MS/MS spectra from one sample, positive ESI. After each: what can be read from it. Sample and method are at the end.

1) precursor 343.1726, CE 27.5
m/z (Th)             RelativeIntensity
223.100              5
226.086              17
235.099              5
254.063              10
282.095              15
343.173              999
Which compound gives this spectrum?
Not annotated.

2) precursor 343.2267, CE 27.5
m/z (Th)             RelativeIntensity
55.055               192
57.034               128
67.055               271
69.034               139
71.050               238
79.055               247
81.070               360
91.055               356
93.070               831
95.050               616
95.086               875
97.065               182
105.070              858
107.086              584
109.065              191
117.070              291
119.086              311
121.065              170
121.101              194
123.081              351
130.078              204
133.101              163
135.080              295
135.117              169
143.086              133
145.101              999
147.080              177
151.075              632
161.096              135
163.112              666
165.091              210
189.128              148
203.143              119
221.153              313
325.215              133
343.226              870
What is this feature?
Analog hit: Tibolone | C#CC1(O)CCC2C3C(C)CC4=C(CCC(=O)C4)C3CCC21C | [M+H]+ | delta +30.0106 | +CH2O. (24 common, 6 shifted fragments) Ion C22H31O3+, neutral C22H30O3. The scaffold is a hypothesis. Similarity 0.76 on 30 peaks.
Peak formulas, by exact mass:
- 343.226 = C22H31O3+ precursor
- 189.128 = C13H17O+
- 165.091 = C10H13O2+
- 163.112 = C11H15O+
- 161.096 = C11H13O+
- 151.075 = C9H11O2+
- 147.080 = C10H11O+
- 145.101 = C11H13+
- 143.086 = C11H11+
- 135.080 = C9H11O+
- 133.101 = C10H13+
- 130.078 = C10H10+•
- 123.081 = C8H11O+
- 121.101 = C9H13+
- 121.065 = C8H9O+
- 119.086 = C9H11+
- 117.070 = C9H9+
- 109.065 = C7H9O+
- 107.086 = C8H11+
- 105.070 = C8H9+
- 97.065 = C6H9O+
- 95.086 = C7H11+
- 95.050 = C6H7O+
- 93.070 = C7H9+
- 91.055 = C7H7+
- 81.070 = C6H9+
- 79.055 = C6H7+
- 67.055 = C5H7+
- 55.055 = C4H7+

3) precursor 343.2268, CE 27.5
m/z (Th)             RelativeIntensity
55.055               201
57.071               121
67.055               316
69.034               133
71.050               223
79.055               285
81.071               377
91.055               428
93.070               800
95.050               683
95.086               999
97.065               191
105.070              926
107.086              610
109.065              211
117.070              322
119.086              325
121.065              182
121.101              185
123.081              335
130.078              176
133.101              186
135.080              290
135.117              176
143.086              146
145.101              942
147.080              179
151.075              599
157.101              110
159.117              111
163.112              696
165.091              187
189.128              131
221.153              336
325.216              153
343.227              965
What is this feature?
Ion formula C22H31O3+; adduct and structure open.
Peak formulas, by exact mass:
- 343.227 = C22H31O3+ precursor
- 325.216 = C22H29O2+
- 221.153 = C14H21O2+
- 189.128 = C13H17O+
- 165.091 = C10H13O2+
- 163.112 = C11H15O+
- 159.117 = C12H15+
- 157.101 = C12H13+
- 151.075 = C9H11O2+
- 147.080 = C10H11O+
- 145.101 = C11H13+
- 143.086 = C11H11+
- 135.117 = C10H15+
- 135.080 = C9H11O+
- 133.101 = C10H13+
- 130.078 = C10H10+•
- 123.081 = C8H11O+
- 121.101 = C9H13+
- 121.065 = C8H9O+
- 119.086 = C9H11+
- 117.070 = C9H9+
- 109.065 = C7H9O+
- 107.086 = C8H11+
- 105.070 = C8H9+
- 97.065 = C6H9O+
- 95.086 = C7H11+
- 95.050 = C6H7O+
- 93.070 = C7H9+
- 91.055 = C7H7+
- 81.071 = C6H9+
- 79.055 = C6H7+
- 71.050 = C4H7O+
- 69.034 = C4H5O+
- 67.055 = C5H7+
- 57.071 = C4H9+
- 55.055 = C4H7+

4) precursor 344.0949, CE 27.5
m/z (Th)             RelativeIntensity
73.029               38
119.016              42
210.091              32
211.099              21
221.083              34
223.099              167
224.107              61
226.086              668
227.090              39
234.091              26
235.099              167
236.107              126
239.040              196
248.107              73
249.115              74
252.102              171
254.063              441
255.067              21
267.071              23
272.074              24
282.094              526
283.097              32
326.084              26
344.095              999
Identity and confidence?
Likely formula C18H17NO4S ([M+H]+, ion C18H18NO4S+).
Peak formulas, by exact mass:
- 344.095 = C18H18NO4S+ precursor
- 282.094 = C17H16NOS+
- 254.063 = C15H12NOS+
- 252.102 = C16H14NO2+
- 249.115 = C17H15NO+•
- 248.107 = C17H14NO+
- 239.040 = C14H9NOS+•
- 236.107 = C16H14NO+
- 235.099 = C16H13NO+•
- 226.086 = C14H12NO2+
- 224.107 = C15H14NO+
- 223.099 = C15H13NO+•
- 210.091 = C14H12NO+
- 119.016 = C4H7O2S+
- 73.029 = C3H5O2+

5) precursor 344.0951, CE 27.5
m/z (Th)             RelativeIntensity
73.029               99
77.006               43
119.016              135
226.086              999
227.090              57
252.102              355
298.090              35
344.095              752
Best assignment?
Likely formula C18H17NO4S ([M+H]+, ion C18H18NO4S+).
Peak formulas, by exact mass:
- 344.095 = C18H18NO4S+ precursor
- 252.102 = C16H14NO2+
- 226.086 = C14H12NO2+
- 119.016 = C4H7O2S+
- 77.006 = C2H5OS+
- 73.029 = C3H5O2+

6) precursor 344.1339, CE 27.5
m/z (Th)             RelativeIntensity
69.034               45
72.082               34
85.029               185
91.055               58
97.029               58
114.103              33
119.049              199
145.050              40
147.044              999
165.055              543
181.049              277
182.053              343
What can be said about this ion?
Likely formula C15H18O8 ([M+NH4]+, ion C15H22NO8+). Likely class: Organooxygen compounds.
Peak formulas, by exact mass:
- 181.049 = C9H9O4+
- 165.055 = C9H9O3+
- 147.044 = C9H7O2+
- 145.050 = C6H9O4+
- 119.049 = C8H7O+
- 97.029 = C5H5O2+
- 91.055 = C7H7+
- 85.029 = C4H5O2+
- 69.034 = C4H5O+

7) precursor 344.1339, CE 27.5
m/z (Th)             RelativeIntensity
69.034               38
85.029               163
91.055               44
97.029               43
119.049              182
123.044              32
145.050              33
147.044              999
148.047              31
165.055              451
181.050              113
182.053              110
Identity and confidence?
Likely formula C15H18O8 ([M+NH4]+, ion C15H22NO8+). Likely class: Organooxygen compounds.
Peak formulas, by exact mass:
- 181.050 = C9H9O4+
- 165.055 = C9H9O3+
- 147.044 = C9H7O2+
- 119.049 = C8H7O+
- 97.029 = C5H5O2+
- 91.055 = C7H7+
- 85.029 = C4H5O2+

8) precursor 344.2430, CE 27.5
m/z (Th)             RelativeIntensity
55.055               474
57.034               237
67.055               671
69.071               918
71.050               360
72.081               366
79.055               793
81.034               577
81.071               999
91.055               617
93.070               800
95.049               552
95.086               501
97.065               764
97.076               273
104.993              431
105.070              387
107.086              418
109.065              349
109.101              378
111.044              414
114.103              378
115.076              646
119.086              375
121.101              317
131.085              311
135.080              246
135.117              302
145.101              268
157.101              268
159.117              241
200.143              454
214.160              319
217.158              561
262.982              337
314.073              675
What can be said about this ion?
Ion formula C18H34NO5+; adduct and structure open.
Peak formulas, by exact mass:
- 217.158 = C15H21O+
- 214.160 = C15H20N+
- 159.117 = C12H15+
- 157.101 = C12H13+
- 145.101 = C11H13+
- 135.117 = C10H15+
- 135.080 = C9H11O+
- 131.085 = C10H11+
- 121.101 = C9H13+
- 119.086 = C9H11+
- 115.076 = C6H11O2+
- 111.044 = C6H7O2+
- 109.101 = C8H13+
- 109.065 = C7H9O+
- 107.086 = C8H11+
- 105.070 = C8H9+
- 97.065 = C6H9O+
- 95.086 = C7H11+
- 95.049 = C6H7O+
- 93.070 = C7H9+
- 91.055 = C7H7+
- 81.071 = C6H9+
- 81.034 = C5H5O+
- 79.055 = C6H7+
- 71.050 = C4H7O+
- 69.071 = C5H9+
- 67.055 = C5H7+
- 57.034 = C3H5O+
- 55.055 = C4H7+

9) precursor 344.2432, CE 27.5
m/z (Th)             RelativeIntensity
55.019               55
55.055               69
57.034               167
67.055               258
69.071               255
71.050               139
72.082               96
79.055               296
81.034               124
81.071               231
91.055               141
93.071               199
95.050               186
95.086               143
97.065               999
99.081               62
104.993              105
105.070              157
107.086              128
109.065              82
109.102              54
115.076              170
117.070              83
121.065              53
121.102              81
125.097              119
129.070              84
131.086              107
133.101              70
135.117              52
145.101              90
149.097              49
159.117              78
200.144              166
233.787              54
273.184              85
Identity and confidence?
Likely formula C18H30O5 ([M+NH4]+, ion C18H34NO5+).
Peak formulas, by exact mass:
- 273.184 = C18H25O2+
- 159.117 = C12H15+
- 149.097 = C10H13O+
- 145.101 = C11H13+
- 135.117 = C10H15+
- 133.101 = C10H13+
- 131.086 = C10H11+
- 129.070 = C10H9+
- 125.097 = C8H13O+
- 121.102 = C9H13+
- 121.065 = C8H9O+
- 117.070 = C9H9+
- 115.076 = C6H11O2+
- 109.102 = C8H13+
- 109.065 = C7H9O+
- 107.086 = C8H11+
- 105.070 = C8H9+
- 99.081 = C6H11O+
- 97.065 = C6H9O+
- 95.086 = C7H11+
- 95.050 = C6H7O+
- 93.071 = C7H9+
- 91.055 = C7H7+
- 81.071 = C6H9+
- 81.034 = C5H5O+
- 79.055 = C6H7+
- 71.050 = C4H7O+
- 69.071 = C5H9+
- 67.055 = C5H7+
- 57.034 = C3H5O+
- 55.055 = C4H7+
- 55.019 = C3H3O+

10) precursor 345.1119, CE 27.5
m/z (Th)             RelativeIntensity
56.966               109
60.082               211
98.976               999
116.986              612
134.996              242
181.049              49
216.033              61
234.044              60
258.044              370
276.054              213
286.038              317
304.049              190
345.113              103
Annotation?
No annotation.

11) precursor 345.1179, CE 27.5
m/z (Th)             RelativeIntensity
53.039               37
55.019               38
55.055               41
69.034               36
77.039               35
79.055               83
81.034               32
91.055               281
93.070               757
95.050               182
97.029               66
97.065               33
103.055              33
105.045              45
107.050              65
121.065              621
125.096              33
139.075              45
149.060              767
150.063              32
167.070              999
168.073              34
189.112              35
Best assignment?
Level 4: C15H20O9 | [M+H]+.
Peak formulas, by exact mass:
- 167.070 = C9H11O3+
- 149.060 = C9H9O2+
- 139.075 = C8H11O2+
- 121.065 = C8H9O+
- 107.050 = C7H7O+
- 97.029 = C5H5O2+
- 95.050 = C6H7O+
- 93.070 = C7H9+
- 91.055 = C7H7+
- 79.055 = C6H7+
- 55.055 = C4H7+

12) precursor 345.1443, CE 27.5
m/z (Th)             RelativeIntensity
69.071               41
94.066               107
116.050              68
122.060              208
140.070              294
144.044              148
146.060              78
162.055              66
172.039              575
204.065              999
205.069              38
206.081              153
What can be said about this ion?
Best formula C18H20N2O5 as [M+H]+; not identified further.
Peak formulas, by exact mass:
- 206.081 = C11H12NO3+
- 204.065 = C11H10NO3+
- 172.039 = C10H6NO2+
- 162.055 = C9H8NO2+
- 146.060 = C9H8NO+
- 144.044 = C9H6NO+
- 140.070 = C7H10NO2+
- 122.060 = C7H8NO+
- 116.050 = C8H6N+
- 94.066 = C6H8N+
- 69.071 = C5H9+

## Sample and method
Organism listed for the study: Leonurus japonicus
Instrument: Q Exactive
Study: Reference metabolome of Leonurus japonicus, several tissues, redundant spectra removed
